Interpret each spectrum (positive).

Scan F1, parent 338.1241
**MAIN PEAKS** 338.1246 [C16H20NO7+ precursor] 260.0921 [C14H14NO4+] 306.0983 [C15H16NO6+] 320.1151 320.1509 292.1192 [C15H18NO5+] 288.0876 [C15H14NO5+]
**OTHER PEAKS** 274.0719 [C14H12NO5+] 274.1082 [C15H16NO4+] 278.1035 [C14H16NO5+] 218.0812 [C12H12NO3+] 288.1238 321.1434 246.0764 [C13H12NO4+] 306.1360 320.1874 232.0972 [C13H14NO3+] 302.1047
Assignment: Ion formula C16H20NO7+; adduct and structure open. Estimated probability 1.00. It comes off at 3.8 min.

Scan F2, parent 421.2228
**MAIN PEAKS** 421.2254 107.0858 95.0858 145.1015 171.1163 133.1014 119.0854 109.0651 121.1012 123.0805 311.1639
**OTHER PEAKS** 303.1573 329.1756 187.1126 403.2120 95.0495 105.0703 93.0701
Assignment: Unknown. It comes off at 9.5 min.

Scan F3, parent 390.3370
**MAIN PEAKS** 130.0864 [C6H12NO2+] 390.3373 [C25H44NO2+ precursor] 198.1492 [C11H20NO2+] 101.0599 [C5H9O2+]
**OTHER PEAKS** 98.0601 [C5H8NO+] 100.0758 [C5H10NO+] 81.0701 327.1962 119.0858 95.0858 107.0858 322.2744 373.1990 121.1012 341.1742 123.0806 105.0700 109.1012
Assignment: Ion formula C25H44NO2+; adduct and structure open. Estimated probability 0.97. It comes off at 9.9 min.

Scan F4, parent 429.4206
**MAIN PEAKS** 140.1436 [C9H18N+] 429.4209 [C29H53N2+ precursor] 138.1279 [C9H16N+]
**OTHER PEAKS** 98.0966 [C6H12N+] 290.2845 [C20H36N+] 84.0810 [C5H10N+] 237.2329 [C15H29N2+] 344.3322 154.1590 152.1435 86.0966 274.2534 133.0651
Assignment: Ion formula C29H53N2+; adduct and structure open. Estimated probability 0.99. It comes off at 8.1 min.

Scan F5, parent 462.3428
**MAIN PEAKS** 104.1071 [C5H14NO+] 462.3431 [C24H48NO7+ precursor]
**OTHER PEAKS** 132.1021 [C6H14NO2+] 86.0966 419.2168 84.0809 95.0856 81.0702
Assignment: Ion formula C24H48NO7+; adduct and structure open. Estimated probability 0.90. It comes off at 9.9 min.

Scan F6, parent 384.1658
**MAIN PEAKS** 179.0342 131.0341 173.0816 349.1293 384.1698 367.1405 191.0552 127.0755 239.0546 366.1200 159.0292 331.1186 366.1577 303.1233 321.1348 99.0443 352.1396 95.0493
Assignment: Unassigned. It comes off at 4.0 min.

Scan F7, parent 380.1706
**MAIN PEAKS** 316.1187 [C17H18NO5+] 380.1695 [C19H26NO7+ precursor] 274.1079 [C15H16NO4+]
**OTHER PEAKS** 348.1451 [C18H22NO6+] 288.1234 [C16H18NO4+] 362.1250 362.1629 363.1479 345.1341 256.0971 362.1969 302.1042 348.1087 334.1302 320.1150 320.1533 344.1533 302.1417
Assignment: Ion formula C19H26NO7+; adduct and structure open. Estimated probability 0.99. It comes off at 4.7 min.

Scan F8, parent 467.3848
**MAIN PEAKS** 210.1856 [C13H24NO+]
**OTHER PEAKS** 227.2123 [C13H27N2O+] 81.0702 [C6H9+] 95.0858 [C7H11+] 109.1014 [C8H13+] 107.0856 [C8H11+] 119.0855 [C9H11+] 123.0808 [C8H11O+] 121.1016 [C9H13+] 93.0701 [C7H9+] 133.1013 [C10H13+] 467.3841 [C27H51N2O4+ precursor] 226.1806 105.0701 196.1701 161.0964 145.1012 147.1172
Assignment: Ion formula C27H51N2O4+; adduct and structure open. Estimated probability 0.98. It comes off at 10.5 min.

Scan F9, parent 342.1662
**MAIN PEAKS** 342.1666 [C15H24N3O6+ precursor] 324.1550 [C15H22N3O5+] 282.1450 [C13H20N3O4+] 300.1556 [C13H22N3O5+] 264.1340 [C13H18N3O3+] 265.1193 [C13H17N2O4+] 84.0810 [C5H10N+]
**OTHER PEAKS** 182.1292 [C9H16N3O+] 251.1038 [C12H15N2O4+] 325.1277 307.1187 183.0768 [C8H11N2O3+] 83.0494 [C5H7O+] 232.1099 [C14H16O3+•] 283.1292 [C13H19N2O5+] 208.1446 [C11H18N3O+] 279.1240 306.1431
Assignment: Ion C15H24N3O6+, likely [M+H]+ of C15H23N3O6; structure open. Estimated probability 0.95. It comes off at 4.1 min.

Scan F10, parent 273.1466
**MAIN PEAKS** 273.1472 [C15H22NaO3+ precursor]
**OTHER PEAKS** 213.1281 [C15H17O+] 171.1171 [C13H15+] 157.1015 [C12H13+] 185.1328 [C14H17+] 255.1756 199.1121 [C14H15O+] 213.1638 215.1434 [C15H19O+] 107.0856 [C8H11+] 255.1384 199.1484 [C15H19+] 145.1014 [C11H13+] 143.0855 [C11H11+] 195.1174 [C15H15+] 159.1169 [C12H15+] 121.1017 [C9H13+] 213.0920
Assignment: Ion C15H22NaO3+, likely [M+Na]+ of C15H22O3; structure open. Estimated probability 0.94. It comes off at 9.6 min.

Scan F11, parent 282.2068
**MAIN PEAKS** 282.2070 [C16H28NO3+ precursor]
**OTHER PEAKS** 264.1967 [C16H26NO2+] 236.2012 [C15H26NO+] 250.1080 264.1240 236.1659 264.0877 250.0719 190.0862 232.1336 250.1443 190.0499 222.1123 222.0771 236.0565 206.0813 218.0807 232.0974
Assignment: Ion formula C16H28NO3+; adduct and structure open. Estimated probability 0.94. It comes off at 3.9 min.

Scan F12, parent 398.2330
**MAIN PEAKS** 398.2333 [C24H32NO4+ precursor] 380.2229 [C24H30NO3+] 354.2436 [C23H32NO2+]
**OTHER PEAKS** 95.0857 [C7H11+] 109.1013 [C8H13+] 362.2121 [C24H28NO2+] 163.1483 [C12H19+] 164.0709 [C9H10NO2+] 322.2166 [C22H28NO+] 121.1013 [C9H13+] 81.0701 [C6H9+] 107.0856 [C8H11+] 191.1798 [C14H23+] 119.0858 [C9H11+] 208.0611 [C10H10NO4+] 256.0974 [C15H14NO3+] 135.1171 [C10H15+] 242.0814 [C14H12NO3+]
Assignment: Ion formula C24H32NO4+; adduct and structure open. Estimated probability 0.99. It comes off at 10.9 min.

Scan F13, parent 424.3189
**MAIN PEAKS** 406.3087 [C21H45NO4P+]
**OTHER PEAKS** 164.0473 [C5H11NO3P+] 126.0315 [C2H9NO3P+] 182.0579 [C5H13NO4P+] 85.1014 [C6H13+] 109.0051 [C2H6O3P+] 165.0311 [C5H10O4P+] 108.0209 137.0000 138.0316 95.0855 375.2169 145.1014 81.0703 107.0856 119.0856 109.1014 389.2315
Assignment: Ion C21H47NO5P+, likely [M+H]+ of C21H46NO5P; structure open. Estimated probability 0.98. It comes off at 10.3 min.
Ranked candidates for C21H46NO5P [M+H]+: 17% CCCCCCCCCCCCCCCCOCC(O)COP(=O)(O)CCN (in silico); 83% other

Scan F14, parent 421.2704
**MAIN PEAKS** 421.2715 [C23H37N2O5+ precursor]
**OTHER PEAKS** 403.2606 [C23H35N2O4+] 389.2449 [C22H33N2O4+] 152.1072 [C9H14NO+] 403.1373 371.2330 [C22H31N2O3+] 192.1387 [C12H18NO+] 389.1285 101.0599 [C5H9O2+] 286.1805 [C18H24NO2+] 109.0649 [C7H9O+] 357.1384 95.0490 [C6H7O+] 385.1717 375.1439 121.0650 [C8H9O+] 123.0807 [C8H11O+] 304.1923
Assignment: Ion formula C23H37N2O5+; adduct and structure open. Estimated probability 0.93. It comes off at 4.6 min.

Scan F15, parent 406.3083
**MAIN PEAKS** 406.3085 [C21H45NO4P+ precursor] 182.0580 [C5H13NO4P+]
**OTHER PEAKS** 164.0472 [C5H11NO3P+] 85.1014 [C6H13+] 165.0316 [C5H10O4P+] 126.0318 [C2H9NO3P+] 109.0050 [C2H6O3P+] 95.0856 [C7H11+] 357.2066 121.1012 [C9H13+] 108.0211 109.1013 [C8H13+] 81.0701 [C6H9+] 137.0001 [C3H6O4P+] 371.2232 389.2345 119.0855 [C9H11+] 357.1693
Assignment: Ion formula C21H45NO4P+; adduct and structure open. This ion alone may not settle the call. Estimated probability 0.97. It comes off at 10.3 min.

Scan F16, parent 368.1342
**MAIN PEAKS** 336.1085 [C16H18NO7+] 318.0981 [C16H16NO6+] 262.1079 [C14H16NO4+] 368.1350 [C17H22NO8+ precursor] 308.1136 [C15H18NO6+]
**OTHER PEAKS** 204.1022 [C12H14NO2+] 246.1130 [C14H16NO3+] 292.1188 [C15H18NO5+] 333.1340 351.1450 276.0876 [C14H14NO5+] 290.1039 264.0875 [C13H14NO5+] 315.1596 336.1439 305.1388 350.1619 234.1128 [C13H16NO3+]
Assignment: Tentative composition C17H22NO8+. Estimated probability 0.88. It comes off at 5.1 min.

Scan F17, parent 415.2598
**MAIN PEAKS** 398.2332 [C24H32NO4+]
**OTHER PEAKS** 354.2437 [C23H32NO2+] 133.0652 [C9H9O+] 380.2227 [C24H30NO3+] 95.0856 [C7H11+] 119.0857 [C9H11+] 109.1011 [C8H13+] 99.0442 [C5H7O2+] 81.0702 [C6H9+] 107.0857 [C8H11+] 121.1013 [C9H13+] 159.1173 [C12H15+] 362.2124 [C24H28NO2+] 123.1171 [C9H15+] 163.1484 [C12H19+] 131.0858 [C10H11+] 135.1172 [C10H15+] 109.0649 [C7H9O+]
Assignment: Ion formula C24H35N2O4+; adduct and structure open. Estimated probability 0.99. It comes off at 10.9 min.

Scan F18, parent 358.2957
**MAIN PEAKS** 90.0551 [C3H8NO2+]
**OTHER PEAKS** 340.2855 [C20H38NO3+] 95.0859 [C7H11+] 81.0702 [C6H9+] 121.1014 [C9H13+] 291.2320 83.0858 [C6H11+] 97.1014 [C7H13+] 107.0856 [C8H11+] 109.1013 [C8H13+] 123.1170 [C9H15+] 327.2542 135.1174 [C10H15+] 93.0701 [C7H9+] 309.2428 280.2626 111.1173 [C8H15+] 326.2188
Assignment: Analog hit: 2-(3-hydroxyheptadecanamido)acetic acid | CCCCCCCCCCCCCCC(O)CC(=O)NCC(=O)O | [M+H]+ | delta +14.0157 | +CH2. So [M+H]+ of C20H39NO4. The scaffold is a hypothesis. It comes off at 11.0 min.

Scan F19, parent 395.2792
**MAIN PEAKS** 261.1855 [C17H25O2+] 395.2809 [C23H39O5+ precursor] 261.2216 [C18H29O+]
**OTHER PEAKS** 85.0650 [C5H9O+] 109.1016 [C8H13+] 109.0649 [C7H9O+] 121.1015 [C9H13+] 107.0858 [C8H11+] 81.0702 [C6H9+] 147.1170 [C11H15+] 95.0859 [C7H11+] 193.1231 [C12H17O2+] 159.1170 [C12H15+] 145.1017 [C11H13+] 173.0960 [C12H13O+] 119.0859 [C9H11+] 210.1861 93.0700 [C7H9+]
Assignment: Ion formula C23H39O5+; adduct and structure open. Estimated probability 0.97. It comes off at 10.8 min.

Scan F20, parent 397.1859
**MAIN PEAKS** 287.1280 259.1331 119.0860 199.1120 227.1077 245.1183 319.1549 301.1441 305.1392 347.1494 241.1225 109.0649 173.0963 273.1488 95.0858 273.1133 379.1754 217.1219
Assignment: No annotation. It comes off at 7.7 min.

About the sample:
Source given for the study: environmental samples
Instrument: Q Exactive
Extract: solid phase extraction (PPL), methanol
Material: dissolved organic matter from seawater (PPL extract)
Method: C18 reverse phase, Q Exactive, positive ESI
Study: Lab ETNP 2017 and 2018
Repository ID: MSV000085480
